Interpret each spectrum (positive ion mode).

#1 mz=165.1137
83.061   59 = C4H7N2+ (C4H6N2 lost), 107.061   77 = C6H7N2+ (C2H6N2 lost), 121.033   1, 123.092   2, 124.087   40 = C6H10N3+ (C2H3N lost), 148.087   100 = C8H10N3+ (NH3 lost), 165.114   77 = precursor
Annotation?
Composition C8H13N4+; not identified further. (p = 1.00). Observed at 535 s.

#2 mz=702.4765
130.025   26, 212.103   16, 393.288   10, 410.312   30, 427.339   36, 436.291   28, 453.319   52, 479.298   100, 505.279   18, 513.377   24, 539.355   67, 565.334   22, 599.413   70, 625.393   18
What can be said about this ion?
No annotation. Observed at 397 s.

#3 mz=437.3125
88.076   100 = C4H10NO+, 114.055   2, 131.082   4, 307.237   1, 350.244   51 = C19H32N3O3+ (C4H9NO lost), 437.312   13 = precursor
What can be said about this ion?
C23H41N4O4+; most likely C23H40N4O4 as [M+H]+. No structure assigned. Likely class: Oxazinanes. (p = 0.98). Observed at 256 s.
Ranked candidates for C23H40N4O4 [M+H]+: O=C(NC1CCC(CC2CCC(NC(=O)N3CCOCC3)CC2)CC1)N1CCOCC1 (in silico) 0.22; none of these 0.78

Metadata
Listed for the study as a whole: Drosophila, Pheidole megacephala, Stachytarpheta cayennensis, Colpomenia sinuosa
Mass spectrometer: Q Exactive
Method: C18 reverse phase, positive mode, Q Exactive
Latitude and longitude as deposited: 21.64 N, 158.06 W
Extract: methanol-water (7:3)
Data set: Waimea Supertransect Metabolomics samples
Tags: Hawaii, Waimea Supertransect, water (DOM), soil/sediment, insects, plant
